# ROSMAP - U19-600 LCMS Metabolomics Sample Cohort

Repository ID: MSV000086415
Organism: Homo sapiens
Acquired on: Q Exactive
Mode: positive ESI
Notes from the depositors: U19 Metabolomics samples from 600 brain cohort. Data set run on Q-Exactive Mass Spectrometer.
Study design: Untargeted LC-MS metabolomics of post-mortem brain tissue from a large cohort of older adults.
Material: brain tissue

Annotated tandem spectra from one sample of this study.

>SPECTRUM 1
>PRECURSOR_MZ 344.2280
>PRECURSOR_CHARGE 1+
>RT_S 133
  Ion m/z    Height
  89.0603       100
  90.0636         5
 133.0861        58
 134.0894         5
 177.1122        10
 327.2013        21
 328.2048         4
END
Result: Best structure, with high confidence: heptaethylene glycol, OCCOCCOCCOCCOCCOCCOCCO (C14H30O8, [M+NH4]+). Likely class: Organooxygen compounds. (p = 0.96).
Peaks: 89.0603 C4H9O2+; 133.0861 C6H13O3+; 177.1122 C8H17O4+ (C6H17NO4 lost); 327.2013 C14H31O8+ (NH3 lost)
Candidates for C14H30O8 [M+NH4]+, with the chance of each: heptaethylene glycol, OCCOCCOCCOCCOCCOCCOCCO 96%; not listed 4%

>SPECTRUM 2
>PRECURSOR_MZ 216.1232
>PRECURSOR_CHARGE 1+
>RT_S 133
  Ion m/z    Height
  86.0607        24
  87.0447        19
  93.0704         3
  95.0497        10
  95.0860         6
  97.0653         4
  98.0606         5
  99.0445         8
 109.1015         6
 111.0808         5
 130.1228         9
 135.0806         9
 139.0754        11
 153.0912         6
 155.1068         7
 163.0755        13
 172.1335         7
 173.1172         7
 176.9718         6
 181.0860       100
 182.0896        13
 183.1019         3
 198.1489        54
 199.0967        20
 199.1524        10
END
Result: The ion is C10H18NO4+. (p = 1.00).
Peaks: 87.0447 C4H7O2+ (C6H11NO2 lost); 95.0497 C6H7O+ (C4H11NO3 lost); 95.0860 C7H11+ (C3H7NO4 lost); 97.0653 C6H9O+ (C4H9NO3 lost); 99.0445 C5H7O2+ (C5H11NO2 lost); 109.1015 C8H13+ (C2H5NO4 lost); 111.0808 C7H11O+ (C3H7NO3 lost); 135.0806 C9H11O+ (CH7NO3 lost); 139.0754 C8H11O2+ (C2H7NO2 lost); 153.0912 C9H13O2+ (CH5NO2 lost); 155.1068 C9H15O2+ (CH3NO2 lost); 163.0755 C10H11O2+ (2 H2O + NH3 lost); 172.1335 C9H18NO2+ (CO2 lost); 173.1172 C9H17O3+ (HNCO lost); 181.0860 C10H13O3+ (H2O + NH3 lost); 199.0967 C10H15O4+ (NH3 lost)

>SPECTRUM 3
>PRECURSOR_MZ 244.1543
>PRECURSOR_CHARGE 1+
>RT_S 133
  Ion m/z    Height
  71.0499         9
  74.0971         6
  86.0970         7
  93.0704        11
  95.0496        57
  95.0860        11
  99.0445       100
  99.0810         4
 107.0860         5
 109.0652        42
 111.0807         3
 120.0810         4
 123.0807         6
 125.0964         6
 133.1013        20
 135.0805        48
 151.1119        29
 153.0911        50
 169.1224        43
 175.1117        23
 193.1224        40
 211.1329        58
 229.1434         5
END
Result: The ion is C12H22NO4+. (p = 0.99).
Peaks: 71.0499 C4H7O+ (C8H15NO3 lost); 74.0971 C4H12N+ (C8H10O4 lost); 86.0970 C5H12N+ (C7H10O4 lost); 93.0704 C7H9+ (C5H13NO4 lost); 95.0496 C6H7O+ (C6H15NO3 lost); 95.0860 C7H11+ (C5H11NO4 lost); 99.0445 C5H7O2+ (C7H15NO2 lost); 99.0810 C6H11O+ (C6H11NO3 lost); 107.0860 C8H11+ (C4H11NO4 lost); 109.0652 C7H9O+ (C5H13NO3 lost); 120.0810 C8H10N+ (C4H12O4 lost); 123.0807 C8H11O+ (C4H11NO3 lost); 125.0964 C8H13O+ (C4H9NO3 lost); 133.1013 C10H13+ (C2H9NO4 lost); 135.0805 C9H11O+ (C3H11NO3 lost); 151.1119 C10H15O+ (C2H7NO3 lost); 153.0911 C9H13O2+ (C3H9NO2 lost); 169.1224 C10H17O2+ (C2H5NO2 lost)

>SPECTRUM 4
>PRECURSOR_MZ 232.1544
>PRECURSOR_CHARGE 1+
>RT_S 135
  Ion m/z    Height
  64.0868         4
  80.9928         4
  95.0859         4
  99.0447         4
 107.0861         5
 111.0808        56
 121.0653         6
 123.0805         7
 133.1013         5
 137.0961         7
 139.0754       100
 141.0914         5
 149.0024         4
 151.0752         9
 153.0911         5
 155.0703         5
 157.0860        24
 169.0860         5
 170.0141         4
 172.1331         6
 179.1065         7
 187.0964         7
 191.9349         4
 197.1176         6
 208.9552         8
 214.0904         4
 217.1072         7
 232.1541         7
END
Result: Ion C11H22NO4+, likely [M+NH4]+ of C11H18O4; structure open. (p = 0.93).
Peaks: 95.0859 C7H11+ (C4H11NO4 lost); 107.0861 C8H11+ (C3H11NO4 lost); 111.0808 C7H11O+ (C4H11NO3 lost); 121.0653 C8H9O+ (C3H13NO3 lost); 123.0805 C8H11O+ (C3H11NO3 lost); 133.1013 C10H13+ (CH9NO4 lost); 137.0961 C9H13O+ (C2H9NO3 lost); 139.0754 C8H11O2+ (C3H11NO2 lost); 141.0914 C8H13O2+ (C3H9NO2 lost); 151.0752 C9H11O2+ (C2H11NO2 lost); 153.0911 C9H13O2+ (C2H9NO2 lost); 155.0703 C8H11O3+ (C3H11NO lost); 157.0860 C8H13O3+ (C3H9NO lost); 169.0860 C9H13O3+ (C2H9NO lost); 172.1331 C9H18NO2+ (C2H4O2 lost); 179.1065 C11H15O2+ (2 H2O + NH3 lost); 187.0964 C9H15O4+ (C2H7N lost); 197.1176 C11H17O3+ (H2O + NH3 lost); 232.1541 C11H22NO4+ (precursor)
Candidates for C11H18O4 [M+NH4]+, with the chance of each: 8-oxo-8-prop-2-enoxyoctanoic acid, C=CCOC(=O)CCCCCCC(=O)O 8%; 1,5-dioxacyclotridecane-6,13-dione, O=C1CCCCCCC(=O)OCCCO1 8%; 2-methyl-1,4-dioxacyclododecane-5,12-dione, CC1COC(=O)CCCCCCC(=O)O1 5%; not listed 79%

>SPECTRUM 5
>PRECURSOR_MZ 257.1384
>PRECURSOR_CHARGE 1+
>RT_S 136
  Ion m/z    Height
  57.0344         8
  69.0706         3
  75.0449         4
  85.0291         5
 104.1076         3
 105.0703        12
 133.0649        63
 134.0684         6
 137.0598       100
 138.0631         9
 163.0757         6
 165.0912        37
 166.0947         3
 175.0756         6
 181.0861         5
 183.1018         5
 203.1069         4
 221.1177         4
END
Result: Ion C13H21O5+, likely [M+H]+ of C13H20O5; structure open. (p = 0.96).
Peaks: 57.0344 C3H5O+; 85.0291 C4H5O2+ (C9H16O3 lost); 105.0703 C8H9+ (C5H12O5 lost); 133.0649 C9H9O+ (C4H12O4 lost); 137.0598 C8H9O2+ (C5H12O3 lost); 163.0757 C10H11O2+ (C3H10O3 lost); 165.0912 C10H13O2+ (C3H8O3 lost); 175.0756 C11H11O2+ (C2H10O3 lost); 181.0861 C10H13O3+ (C3H8O2 lost); 183.1018 C10H15O3+ (C3H6O2 lost); 221.1177 C13H17O3+ (2 H2O lost)
Candidates for C13H20O5 [M+H]+, with the chance of each: 2-[4-(3-Hydroxypropyl)-2-methoxyphenoxy]-1,3-propanediol, COc1cc(CCCO)ccc1OC(CO)CO 17%; not listed 83%

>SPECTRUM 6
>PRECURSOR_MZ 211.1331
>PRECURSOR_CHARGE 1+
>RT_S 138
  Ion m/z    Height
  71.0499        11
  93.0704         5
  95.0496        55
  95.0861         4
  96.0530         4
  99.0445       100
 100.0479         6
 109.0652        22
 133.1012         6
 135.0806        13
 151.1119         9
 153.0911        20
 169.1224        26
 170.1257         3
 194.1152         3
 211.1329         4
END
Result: The ion is C12H19O3+. (p = 1.00).
Peaks: 71.0499 C4H7O+ (C8H12O2 lost); 93.0704 C7H9+ (C5H10O3 lost); 95.0496 C6H7O+ (C6H12O2 lost); 95.0861 C7H11+ (C5H8O3 lost); 99.0445 C5H7O2+ (C7H12O lost); 109.0652 C7H9O+ (C5H10O2 lost); 133.1012 C10H13+ (C2H6O3 lost); 135.0806 C9H11O+ (C3H8O2 lost); 151.1119 C10H15O+ (C2H4O2 lost); 153.0911 C9H13O2+ (C3H6O lost); 169.1224 C10H17O2+ (C2H2O lost); 211.1329 C12H19O3+ (precursor)

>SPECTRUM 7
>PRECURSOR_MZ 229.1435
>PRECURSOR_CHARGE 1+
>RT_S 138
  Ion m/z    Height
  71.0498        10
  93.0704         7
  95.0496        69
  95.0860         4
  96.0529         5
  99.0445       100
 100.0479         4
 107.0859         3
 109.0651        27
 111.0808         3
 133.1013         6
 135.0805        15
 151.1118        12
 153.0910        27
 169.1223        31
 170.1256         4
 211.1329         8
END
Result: Ion C12H21O4+, likely [M+H]+ of C12H20O4; structure open. (p = 0.95).
Peaks: 71.0498 C4H7O+ (C8H14O3 lost); 93.0704 C7H9+ (C5H12O4 lost); 95.0496 C6H7O+ (C6H14O3 lost); 95.0860 C7H11+ (C5H10O4 lost); 99.0445 C5H7O2+ (C7H14O2 lost); 109.0651 C7H9O+ (C5H12O3 lost); 133.1013 C10H13+ (C2H8O4 lost); 135.0805 C9H11O+ (C3H10O3 lost); 151.1118 C10H15O+ (C2H6O3 lost); 153.0910 C9H13O2+ (C3H8O2 lost); 169.1223 C10H17O2+ (C2H4O2 lost); 211.1329 C12H19O3+ (H2O lost)

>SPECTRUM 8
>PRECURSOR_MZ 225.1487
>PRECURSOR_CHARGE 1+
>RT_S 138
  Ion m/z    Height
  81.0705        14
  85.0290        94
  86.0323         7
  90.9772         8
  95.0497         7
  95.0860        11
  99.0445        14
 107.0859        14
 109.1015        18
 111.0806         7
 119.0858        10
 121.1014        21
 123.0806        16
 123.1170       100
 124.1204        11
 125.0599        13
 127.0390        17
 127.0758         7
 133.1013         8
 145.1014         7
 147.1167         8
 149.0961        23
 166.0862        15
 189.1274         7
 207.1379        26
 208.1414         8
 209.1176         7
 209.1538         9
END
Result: The ion is C13H21O3+. (p = 1.00).
Peaks: 81.0705 C6H9+ (C7H12O3 lost); 85.0290 C4H5O2+ (C9H16O lost); 95.0497 C6H7O+ (C7H14O2 lost); 95.0860 C7H11+ (C6H10O3 lost); 99.0445 C5H7O2+ (C8H14O lost); 107.0859 C8H11+ (C5H10O3 lost); 109.1015 C8H13+ (C5H8O3 lost); 111.0806 C7H11O+ (C6H10O2 lost); 119.0858 C9H11+ (C4H10O3 lost); 121.1014 C9H13+ (C4H8O3 lost); 123.0806 C8H11O+ (C5H10O2 lost); 123.1170 C9H15+ (C4H6O3 lost); 125.0599 C7H9O2+ (C6H12O lost); 127.0390 C6H7O3+ (C7H14 lost); 127.0758 C7H11O2+ (C6H10O lost); 133.1013 C10H13+ (C3H8O3 lost); 145.1014 C11H13+ (C2H8O3 lost); 147.1167 C11H15+ (C2H6O3 lost); 149.0961 C10H13O+ (C3H8O2 lost); 189.1274 C13H17O+ (2 H2O lost); 207.1379 C13H19O2+ (H2O lost); 209.1176 C12H17O3+ (CH4 lost)

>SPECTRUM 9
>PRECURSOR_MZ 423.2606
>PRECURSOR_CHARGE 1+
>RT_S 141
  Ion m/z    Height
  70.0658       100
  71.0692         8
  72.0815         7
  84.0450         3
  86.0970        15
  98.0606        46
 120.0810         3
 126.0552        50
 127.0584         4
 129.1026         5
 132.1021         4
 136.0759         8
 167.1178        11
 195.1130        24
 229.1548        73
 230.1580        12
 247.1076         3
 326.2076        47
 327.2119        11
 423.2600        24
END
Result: Ion C21H35N4O5+, likely [M+H]+ of C21H34N4O5; structure open. Likely class: Polypeptides. (p = 0.99).
Peaks: 70.0658 C4H8N+; 72.0815 C4H10N+; 86.0970 C5H12N+; 98.0606 C5H8NO+; 126.0552 C6H8NO2+; 129.1026 C6H13N2O+; 136.0759 C8H10NO+; 167.1178 C9H15N2O+; 195.1130 C10H15N2O2+; 229.1548 C11H21N2O3+ (C10H14N2O2 lost); 326.2076 C16H28N3O4+ (C5H7NO lost); 423.2600 C21H35N4O5+ (precursor)
Candidates for C21H34N4O5 [M+H]+, with the chance of each: CC(C)CC(NC(=O)C1CCCN1C(=O)C1CCCN1C(=O)C1CCCN1)C(=O)O (in silico) 9%; CCC(C)C(NC(=O)C1CCCN1C(=O)C1CCCN1C(=O)C1CCCN1)C(=O)O (in silico) 9%; not listed 82%

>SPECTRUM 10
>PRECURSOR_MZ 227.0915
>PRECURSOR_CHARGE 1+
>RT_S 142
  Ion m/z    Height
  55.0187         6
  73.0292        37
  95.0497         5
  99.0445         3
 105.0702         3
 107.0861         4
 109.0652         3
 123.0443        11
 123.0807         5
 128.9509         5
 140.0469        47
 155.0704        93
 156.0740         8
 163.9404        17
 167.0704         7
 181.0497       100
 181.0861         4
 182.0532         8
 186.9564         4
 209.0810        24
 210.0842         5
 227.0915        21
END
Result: Ion C11H15O5+, likely [M+H]+ of C11H14O5; structure open. Likely class: Organooxygen compounds. (p = 0.99).
Peaks: 55.0187 C3H3O+ (C8H12O4 lost); 73.0292 C3H5O2+ (C8H10O3 lost); 95.0497 C6H7O+ (C5H8O4 lost); 123.0443 C7H7O2+ (C4H8O3 lost); 123.0807 C8H11O+ (C3H4O4 lost); 140.0469 C7H8O3+•; 155.0704 C8H11O3+ (C3H4O2 lost); 167.0704 C9H11O3+ (C2H4O2 lost); 181.0497 C9H9O4+ (C2H6O lost); 209.0810 C11H13O4+ (H2O lost); 227.0915 C11H15O5+ (precursor)
Candidates for C11H14O5 [M+H]+, with the chance of each: COc1cc(C(=O)CCO)cc(OC)c1O 44%; COc1cc(C(=O)CCO)cc(CO)c1O 3%; not listed 53%

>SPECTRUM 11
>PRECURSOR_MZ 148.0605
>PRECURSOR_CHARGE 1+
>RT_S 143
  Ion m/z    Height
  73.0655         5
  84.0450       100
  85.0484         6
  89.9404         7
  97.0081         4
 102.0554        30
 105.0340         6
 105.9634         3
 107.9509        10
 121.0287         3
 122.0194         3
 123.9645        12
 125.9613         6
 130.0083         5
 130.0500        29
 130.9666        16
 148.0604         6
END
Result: Best structure, with high confidence: glutamic acid, NC(CCC(=O)O)C(=O)O (C5H9NO4, [M+H]+). Likely class: Carboxylic acids and derivatives. (p = 0.93).
Peaks: 73.0655 C4H9O+ (CHNO3 lost); 84.0450 C4H6NO+ (CH2O2 + H2O lost); 102.0554 C4H8NO2+ (CH2O2 lost); 130.0500 C5H8NO3+ (H2O lost); 148.0604 C5H10NO4+ (precursor)
Candidates for C5H9NO4 [M+H]+, with the chance of each: glutamic acid, NC(CCC(=O)O)C(=O)O 93%; not listed 7%

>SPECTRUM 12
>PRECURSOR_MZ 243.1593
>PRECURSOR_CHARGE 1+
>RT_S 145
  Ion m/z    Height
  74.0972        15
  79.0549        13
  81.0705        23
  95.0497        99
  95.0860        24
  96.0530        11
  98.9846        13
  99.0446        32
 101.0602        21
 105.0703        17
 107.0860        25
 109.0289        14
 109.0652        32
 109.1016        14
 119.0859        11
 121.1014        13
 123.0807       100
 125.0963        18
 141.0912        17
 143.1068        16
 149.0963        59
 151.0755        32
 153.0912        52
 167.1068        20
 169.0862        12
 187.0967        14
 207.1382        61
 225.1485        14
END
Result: Ion C13H23O4+, likely [M+H]+ of C13H22O4; structure open. (p = 0.85).
Peaks: 79.0549 C6H7+ (C7H16O4 lost); 81.0705 C6H9+ (C7H14O4 lost); 95.0497 C6H7O+ (C7H16O3 lost); 95.0860 C7H11+ (C6H12O4 lost); 99.0446 C5H7O2+ (C8H16O2 lost); 101.0602 C5H9O2+ (C8H14O2 lost); 105.0703 C8H9+ (C5H14O4 lost); 107.0860 C8H11+ (C5H12O4 lost); 109.0289 C6H5O2+ (C7H18O2 lost); 109.0652 C7H9O+ (C6H14O3 lost); 109.1016 C8H13+ (C5H10O4 lost); 119.0859 C9H11+ (C4H12O4 lost); 121.1014 C9H13+ (C4H10O4 lost); 123.0807 C8H11O+ (C5H12O3 lost); 125.0963 C8H13O+ (C5H10O3 lost); 141.0912 C8H13O2+ (C5H10O2 lost); 143.1068 C8H15O2+ (C5H8O2 lost); 149.0963 C10H13O+ (C3H10O3 lost); 153.0912 C9H13O2+ (C4H10O2 lost); 167.1068 C10H15O2+ (C3H8O2 lost); 169.0862 C9H13O3+ (C4H10O lost); 187.0967 C9H15O4+ (C4H8 lost); 207.1382 C13H19O2+ (2 H2O lost); 225.1485 C13H21O3+ (H2O lost)

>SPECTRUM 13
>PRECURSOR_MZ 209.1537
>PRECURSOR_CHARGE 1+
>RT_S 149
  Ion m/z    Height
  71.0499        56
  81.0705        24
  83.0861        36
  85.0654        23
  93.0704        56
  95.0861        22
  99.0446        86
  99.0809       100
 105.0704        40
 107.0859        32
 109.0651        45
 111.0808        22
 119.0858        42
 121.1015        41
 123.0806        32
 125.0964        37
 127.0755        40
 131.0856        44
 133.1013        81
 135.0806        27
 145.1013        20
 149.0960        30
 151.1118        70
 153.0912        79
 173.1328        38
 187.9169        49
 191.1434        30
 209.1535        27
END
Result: The ion is C13H21O2+. (p = 1.00).
Peaks: 71.0499 C4H7O+ (C9H14O lost); 81.0705 C6H9+ (C7H12O2 lost); 83.0861 C6H11+ (C7H10O2 lost); 85.0654 C5H9O+ (C8H12O lost); 93.0704 C7H9+ (C6H12O2 lost); 95.0861 C7H11+ (C6H10O2 lost); 99.0446 C5H7O2+ (C8H14 lost); 99.0809 C6H11O+ (C7H10O lost); 105.0704 C8H9+ (C5H12O2 lost); 107.0859 C8H11+ (C5H10O2 lost); 109.0651 C7H9O+ (C6H12O lost); 111.0808 C7H11O+ (C6H10O lost); 119.0858 C9H11+ (C4H10O2 lost); 121.1015 C9H13+ (C4H8O2 lost); 123.0806 C8H11O+ (C5H10O lost); 125.0964 C8H13O+ (C5H8O lost); 127.0755 C7H11O2+ (C6H10 lost); 131.0856 C10H11+ (C3H10O2 lost); 133.1013 C10H13+ (C3H8O2 lost); 135.0806 C9H11O+ (C4H10O lost); 145.1013 C11H13+ (C2H8O2 lost); 149.0960 C10H13O+ (C3H8O lost); 151.1118 C10H15O+ (C3H6O lost); 153.0912 C9H13O2+ (C4H8 lost); 173.1328 C13H17+ (2 H2O lost); 191.1434 C13H19O+ (H2O lost); 209.1535 C13H21O2+ (precursor)

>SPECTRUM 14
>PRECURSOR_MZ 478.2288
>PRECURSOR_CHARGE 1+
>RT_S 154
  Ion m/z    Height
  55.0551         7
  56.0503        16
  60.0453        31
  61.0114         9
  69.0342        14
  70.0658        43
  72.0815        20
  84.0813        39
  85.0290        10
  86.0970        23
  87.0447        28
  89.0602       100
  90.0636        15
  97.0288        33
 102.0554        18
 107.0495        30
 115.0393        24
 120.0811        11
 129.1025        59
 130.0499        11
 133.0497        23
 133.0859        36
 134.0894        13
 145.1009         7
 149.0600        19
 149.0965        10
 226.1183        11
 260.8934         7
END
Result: The ion is C21H36NO11+. (p = 0.98).
Peaks: 55.0551 C4H7+; 69.0342 C4H5O+; 85.0290 C4H5O2+; 87.0447 C4H7O2+; 89.0602 C4H9O2+; 97.0288 C5H5O2+; 107.0495 C7H7O+; 115.0393 C5H7O3+; 133.0497 C5H9O4+; 133.0859 C6H13O3+; 145.1009 C11H13+; 149.0600 C9H9O2+; 149.0965 C10H13O+

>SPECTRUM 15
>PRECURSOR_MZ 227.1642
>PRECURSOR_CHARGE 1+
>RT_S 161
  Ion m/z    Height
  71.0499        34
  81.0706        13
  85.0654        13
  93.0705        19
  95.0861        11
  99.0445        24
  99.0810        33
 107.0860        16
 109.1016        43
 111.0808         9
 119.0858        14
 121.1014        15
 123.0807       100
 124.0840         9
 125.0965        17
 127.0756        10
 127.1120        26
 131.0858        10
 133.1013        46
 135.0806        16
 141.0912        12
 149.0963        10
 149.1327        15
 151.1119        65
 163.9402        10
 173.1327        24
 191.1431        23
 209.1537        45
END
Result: Ion C13H23O3+, likely [M+H]+ of C13H22O3; structure open. (p = 0.99).
Peaks: 71.0499 C4H7O+ (C9H16O2 lost); 81.0706 C6H9+ (C7H14O3 lost); 85.0654 C5H9O+ (C8H14O2 lost); 93.0705 C7H9+ (C6H14O3 lost); 95.0861 C7H11+ (C6H12O3 lost); 99.0445 C5H7O2+ (C8H16O lost); 99.0810 C6H11O+ (C7H12O2 lost); 107.0860 C8H11+ (C5H12O3 lost); 109.1016 C8H13+ (C5H10O3 lost); 111.0808 C7H11O+ (C6H12O2 lost); 119.0858 C9H11+ (C4H12O3 lost); 121.1014 C9H13+ (C4H10O3 lost); 123.0807 C8H11O+ (C5H12O2 lost); 125.0965 C8H13O+ (C5H10O2 lost); 127.0756 C7H11O2+ (C6H12O lost); 127.1120 C8H15O+ (C5H8O2 lost); 131.0858 C10H11+ (C3H12O3 lost); 133.1013 C10H13+ (C3H10O3 lost); 141.0912 C8H13O2+ (C5H10O lost); 149.0963 C10H13O+ (C3H10O2 lost); 149.1327 C11H17+ (C2H6O3 lost); 151.1119 C10H15O+ (C3H8O2 lost); 173.1327 C13H17+ (3 H2O lost); 191.1431 C13H19O+ (2 H2O lost); 209.1537 C13H21O2+ (H2O lost)

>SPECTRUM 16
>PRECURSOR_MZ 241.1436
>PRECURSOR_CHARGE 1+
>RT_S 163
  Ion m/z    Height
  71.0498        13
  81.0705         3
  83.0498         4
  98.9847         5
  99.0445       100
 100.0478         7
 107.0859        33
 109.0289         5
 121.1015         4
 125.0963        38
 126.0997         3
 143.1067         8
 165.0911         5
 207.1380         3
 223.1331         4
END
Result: Ion C13H21O4+, likely [M+H]+ of C13H20O4; structure open. (p = 0.85).
Peaks: 71.0498 C4H7O+ (C9H14O3 lost); 83.0498 C5H7O+ (C8H14O3 lost); 99.0445 C5H7O2+ (C8H14O2 lost); 107.0859 C8H11+ (C5H10O4 lost); 109.0289 C6H5O2+ (C7H16O2 lost); 125.0963 C8H13O+ (C5H8O3 lost); 143.1067 C8H15O2+ (C5H6O2 lost); 165.0911 C10H13O2+ (C3H8O2 lost); 223.1331 C13H19O3+ (H2O lost)
Candidates for C13H20O4 [M+H]+, with the chance of each: 6,6-dimethylundecane-2,5,7,10-tetrone, CC(=O)CCC(=O)C(C)(C)C(=O)CCC(C)=O (in silico) 13%; tridecane-2,5,9,12-tetrone, CC(=O)CCC(=O)CCCC(=O)CCC(C)=O 8%; CC12CCC3(OO1)C(C)(C)CCC(=O)C3(C)O2 3%; not listed 76%

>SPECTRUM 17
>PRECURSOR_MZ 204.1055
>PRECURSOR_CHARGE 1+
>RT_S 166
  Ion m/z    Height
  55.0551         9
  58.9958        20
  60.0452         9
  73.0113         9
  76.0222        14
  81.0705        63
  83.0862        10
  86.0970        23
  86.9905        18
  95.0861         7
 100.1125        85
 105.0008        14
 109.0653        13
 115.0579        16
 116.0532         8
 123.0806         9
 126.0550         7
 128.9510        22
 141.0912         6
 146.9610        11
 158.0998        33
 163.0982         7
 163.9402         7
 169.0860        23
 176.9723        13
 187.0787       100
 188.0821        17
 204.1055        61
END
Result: Ion C9H18NO2S+, likely [M+H]+ of C9H17NO2S; structure open. Likely class: Carboxylic acids and derivatives. (p = 0.95).
Peaks: 55.0551 C4H7+ (C5H11NO2S lost); 58.9958 C2H3S+ (C7H15NO2 lost); 60.0452 C2H6NO+ (C7H12OS lost); 73.0113 C3H5S+ (C6H13NO2 lost); 76.0222 C2H6NS+ (C7H12O2 lost); 81.0705 C6H9+ (C3H9NO2S lost); 83.0862 C6H11+ (C3H7NO2S lost); 86.0970 C5H12N+ (C4H6O2S lost); 86.9905 C3H3OS+ (C6H15NO lost); 95.0861 C7H11+ (C2H7NO2S lost); 100.1125 C6H14N+ (C3H4O2S lost); 105.0008 C3H5O2S+ (C6H13N lost); 109.0653 C7H9O+ (C2H9NOS lost); 115.0579 C6H11S+ (C3H7NO2 lost); 116.0532 C5H10NS+ (C4H8O2 lost); 123.0806 C8H11O+ (CH7NOS lost); 126.0550 C6H8NO2+ (C3H10S lost); 141.0912 C8H13O2+ (CH5NS lost); 158.0998 C8H16NS+ (CH2O2 lost); 187.0787 C9H15O2S+ (NH3 lost); 204.1055 C9H18NO2S+ (precursor)
Candidates for C9H17NO2S [M+H]+, with the chance of each: 2-pentyl-1,3-thiazolidine-4-carboxylic acid, CCCCCC1NC(C(=O)O)CS1 27%; 2-pentan-2-yl-1,3-thiazolidine-4-carboxylic acid, CCCC(C)C1NC(C(=O)O)CS1 12%; CC(C)CCC1NC(C(=O)O)CS1 (in silico) 4%; CCC(C)CC1NC(C(=O)O)CS1 (in silico) 3%; not listed 54%

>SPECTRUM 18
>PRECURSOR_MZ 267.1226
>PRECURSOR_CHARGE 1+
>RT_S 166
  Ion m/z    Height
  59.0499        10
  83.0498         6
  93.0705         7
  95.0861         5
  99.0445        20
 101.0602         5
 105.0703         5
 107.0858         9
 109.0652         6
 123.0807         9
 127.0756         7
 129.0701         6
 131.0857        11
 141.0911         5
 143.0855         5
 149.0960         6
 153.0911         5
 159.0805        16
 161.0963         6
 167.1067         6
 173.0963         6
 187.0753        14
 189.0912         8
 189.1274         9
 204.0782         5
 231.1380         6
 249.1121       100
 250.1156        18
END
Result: Ion C14H19O5+, likely [M+H]+ of C14H18O5; structure open. (p = 0.89).
Peaks: 59.0499 C3H7O+; 83.0498 C5H7O+ (C9H12O4 lost); 93.0705 C7H9+ (C7H10O5 lost); 95.0861 C7H11+ (C7H8O5 lost); 99.0445 C5H7O2+ (C9H12O3 lost); 101.0602 C5H9O2+ (C9H10O3 lost); 105.0703 C8H9+ (C6H10O5 lost); 107.0858 C8H11+ (C6H8O5 lost); 109.0652 C7H9O+ (C7H10O4 lost); 123.0807 C8H11O+ (C6H8O4 lost); 127.0756 C7H11O2+ (C7H8O3 lost); 129.0701 C10H9+ (C4H10O5 lost); 131.0857 C10H11+ (C4H8O5 lost); 141.0911 C8H13O2+ (C6H6O3 lost); 143.0855 C11H11+ (C3H8O5 lost); 149.0960 C10H13O+ (C4H6O4 lost); 153.0911 C9H13O2+ (C5H6O3 lost); 159.0805 C11H11O+ (C3H8O4 lost); 161.0963 C11H13O+ (C3H6O4 lost); 167.1067 C10H15O2+ (C4H4O3 lost); 173.0963 C12H13O+ (C2H6O4 lost); 187.0753 C12H11O2+ (C2H8O3 lost); 189.0912 C12H13O2+ (C2H6O3 lost); 189.1274 C13H17O+ (CH2O4 lost); 249.1121 C14H17O4+ (H2O lost)

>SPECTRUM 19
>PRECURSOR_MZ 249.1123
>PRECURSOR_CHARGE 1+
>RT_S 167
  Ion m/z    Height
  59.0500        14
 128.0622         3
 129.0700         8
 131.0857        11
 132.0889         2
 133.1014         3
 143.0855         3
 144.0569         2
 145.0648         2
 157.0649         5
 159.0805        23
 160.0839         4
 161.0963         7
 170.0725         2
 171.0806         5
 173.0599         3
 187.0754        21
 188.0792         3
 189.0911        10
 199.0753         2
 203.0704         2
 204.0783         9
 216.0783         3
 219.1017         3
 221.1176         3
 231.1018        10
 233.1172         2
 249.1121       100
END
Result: The ion is C14H17O4+. (p = 1.00).
Peaks: 59.0500 C3H7O+ (C11H10O3 lost); 128.0622 C10H8+•; 129.0700 C10H9+ (C4H8O4 lost); 131.0857 C10H11+ (C4H6O4 lost); 133.1014 C10H13+ (C4H4O4 lost); 143.0855 C11H11+ (C3H6O4 lost); 145.0648 C10H9O+ (C4H8O3 lost); 157.0649 C11H9O+ (C3H8O3 lost); 159.0805 C11H11O+ (C3H6O3 lost); 161.0963 C11H13O+ (C3H4O3 lost); 171.0806 C12H11O+ (C2H6O3 lost); 173.0599 C11H9O2+ (C3H8O2 lost); 187.0754 C12H11O2+ (C2H6O2 lost); 189.0911 C12H13O2+ (C2H4O2 lost); 199.0753 C13H11O2+ (CH6O2 lost); 203.0704 C12H11O3+ (C2H6O lost); 204.0783 C12H12O3+•; 216.0783 C13H12O3+•; 219.1017 C13H15O3+ (CH2O lost); 221.1176 C13H17O3+ (CO lost); 231.1018 C14H15O3+ (H2O lost); 249.1121 C14H17O4+ (precursor)

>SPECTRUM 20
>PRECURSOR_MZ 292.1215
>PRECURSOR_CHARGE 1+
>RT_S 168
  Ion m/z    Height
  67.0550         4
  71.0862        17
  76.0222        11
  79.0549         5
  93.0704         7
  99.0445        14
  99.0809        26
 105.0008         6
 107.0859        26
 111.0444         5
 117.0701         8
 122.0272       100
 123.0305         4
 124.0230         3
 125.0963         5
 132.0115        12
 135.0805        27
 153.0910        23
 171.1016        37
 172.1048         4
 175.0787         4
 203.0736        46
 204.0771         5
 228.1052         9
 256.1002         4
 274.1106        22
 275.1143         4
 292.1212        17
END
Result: Ion C12H22NO5S+, likely [M+H]+ of C12H21NO5S; structure open. Likely class: Carboxylic acids and derivatives. (p = 0.99).
Peaks: 67.0550 C5H7+; 71.0862 C5H11+; 76.0222 C2H6NS+; 79.0549 C6H7+; 93.0704 C7H9+ (C5H13NO5S lost); 99.0445 C5H7O2+ (C7H15NO3S lost); 99.0809 C6H11O+ (C6H11NO4S lost); 105.0008 C3H5O2S+ (C9H17NO3 lost); 107.0859 C8H11+ (C4H11NO5S lost); 111.0444 C6H7O2+ (C6H15NO3S lost); 117.0701 C9H9+ (C3H13NO5S lost); 122.0272 C3H8NO2S+ (C9H14O3 lost); 125.0963 C8H13O+ (C4H9NO4S lost); 132.0115 C4H6NO2S+ (C8H16O3 lost); 135.0805 C9H11O+ (C3H11NO4S lost); 153.0910 C9H13O2+ (C3H9NO3S lost); 171.1016 C9H15O3+ (C3H7NO2S lost); 175.0787 C8H15O2S+ (C4H7NO3 lost); 203.0736 C9H15O3S+ (C3H7NO2 lost); 228.1052 C11H18NO2S+ (CH2O2 + H2O lost); 274.1106 C12H20NO4S+ (H2O lost); 292.1212 C12H22NO5S+ (precursor)
